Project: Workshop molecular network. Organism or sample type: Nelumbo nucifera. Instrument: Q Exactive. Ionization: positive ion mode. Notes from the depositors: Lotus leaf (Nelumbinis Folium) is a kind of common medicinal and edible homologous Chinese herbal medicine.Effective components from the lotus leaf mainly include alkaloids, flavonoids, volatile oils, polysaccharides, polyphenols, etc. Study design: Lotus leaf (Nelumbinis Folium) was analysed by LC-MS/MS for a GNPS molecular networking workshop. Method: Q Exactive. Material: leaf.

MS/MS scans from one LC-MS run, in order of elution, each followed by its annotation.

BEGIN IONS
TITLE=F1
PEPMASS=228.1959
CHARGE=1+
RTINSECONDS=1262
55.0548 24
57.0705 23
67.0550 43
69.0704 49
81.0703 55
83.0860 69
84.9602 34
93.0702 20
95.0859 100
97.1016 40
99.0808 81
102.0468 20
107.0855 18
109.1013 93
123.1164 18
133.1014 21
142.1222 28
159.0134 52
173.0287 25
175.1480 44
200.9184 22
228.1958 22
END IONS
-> Composition C13H26NO2+; not identified further.
Peaks:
m/z 55.0548 C4H7+
m/z 57.0705 C4H9+
m/z 67.0550 C5H7+
m/z 69.0704 C5H9+
m/z 81.0703 C6H9+
m/z 83.0860 C6H11+
m/z 93.0702 C7H9+
m/z 95.0859 C7H11+
m/z 97.1016 C7H13+
m/z 99.0808 C6H11O+
m/z 107.0855 C8H11+
m/z 109.1013 C8H13+
m/z 123.1164 C9H15+
m/z 133.1014 C10H13+ (loss of C3H13NO2)
m/z 175.1480 C13H19+ (loss of 2 H2O + NH3)
m/z 228.1958 precursor

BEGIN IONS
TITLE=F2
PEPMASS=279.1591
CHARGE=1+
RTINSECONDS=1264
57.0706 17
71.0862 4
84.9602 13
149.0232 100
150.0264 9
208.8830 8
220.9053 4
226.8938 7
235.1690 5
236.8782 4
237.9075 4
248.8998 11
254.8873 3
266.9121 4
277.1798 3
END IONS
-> Composition C16H23O4+; not identified further. Class: Benzene and substituted derivatives.
Peaks:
m/z 57.0706 C4H9+
m/z 149.0232 C8H5O3+
m/z 235.1690 C15H23O2+ (loss of CO2)
Possible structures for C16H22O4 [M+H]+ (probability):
14% Octyl hydrogen phthalate, CCCCCCCCOC(=O)c1ccccc1C(=O)O
8% Diisobutyl phthalate, CC(C)COC(=O)c1ccccc1C(=O)OCC(C)C
7% MEHP, CCCCC(CC)COC(=O)c1ccccc1C(=O)O
5% Dibutyl phthalate, CCCCOC(=O)c1ccccc1C(=O)OCCCC
66% other

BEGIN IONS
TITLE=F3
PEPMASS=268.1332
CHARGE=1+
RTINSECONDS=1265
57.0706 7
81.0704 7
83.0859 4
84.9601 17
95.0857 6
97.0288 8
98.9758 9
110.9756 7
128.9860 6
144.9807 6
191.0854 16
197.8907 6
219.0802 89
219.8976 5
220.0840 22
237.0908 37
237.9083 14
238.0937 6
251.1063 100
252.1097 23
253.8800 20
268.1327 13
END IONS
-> Composition C17H18NO2+; not identified further.
Peaks:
m/z 57.0706 C4H9+
m/z 81.0704 C6H9+
m/z 83.0859 C6H11+
m/z 95.0857 C7H11+
m/z 97.0288 C5H5O2+
m/z 191.0854 C15H11+ (loss of C2H7NO2)
m/z 219.0802 C16H11O+ (loss of CH7NO)
m/z 237.0908 C16H13O2+ (loss of CH5N)
m/z 251.1063 C17H15O2+ (loss of NH3)
m/z 268.1327 precursor

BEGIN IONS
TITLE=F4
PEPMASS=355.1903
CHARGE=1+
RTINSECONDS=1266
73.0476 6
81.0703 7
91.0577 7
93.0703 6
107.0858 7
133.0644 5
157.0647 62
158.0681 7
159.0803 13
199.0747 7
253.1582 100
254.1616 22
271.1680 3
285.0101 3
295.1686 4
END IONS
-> Ion C22H27O4+, likely [M+H]+ of C22H26O4; structure open. Class: Steroids and steroid derivatives.
Peaks:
m/z 81.0703 C6H9+
m/z 93.0703 C7H9+
m/z 107.0858 C8H11+
m/z 133.0644 C9H9O+
m/z 157.0647 C11H9O+
m/z 159.0803 C11H11O+
m/z 199.0747 C13H11O2+
m/z 253.1582 C18H21O+
m/z 295.1686 C20H23O2+ (loss of C2H4O2)
Possible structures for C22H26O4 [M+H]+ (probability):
37% CC(=O)Oc1ccc2c(c1)CCC1C2=CCC2(C)C(OC(C)=O)CCC12
63% other

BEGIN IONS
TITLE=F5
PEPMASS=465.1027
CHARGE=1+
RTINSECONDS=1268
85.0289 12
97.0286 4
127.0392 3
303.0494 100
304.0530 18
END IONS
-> [M+H]+ of Hyperoside (C21H20O12); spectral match. O=c1c(OC2OC(CO)C(O)C(O)C2O)c(-c2ccc(O)c(O)c2)oc2cc(O)cc(O)c12 Alternative with the same formula: Isoquercitroside (O=c1c(OC2OC(C(O)CO)C(O)C2O)c(-c2ccc(O)c(O)c2)oc2cc(O)cc(O)c12).
Peaks:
m/z 85.0289 C4H5O2+
m/z 97.0286 C5H5O2+
m/z 303.0494 C15H11O7+
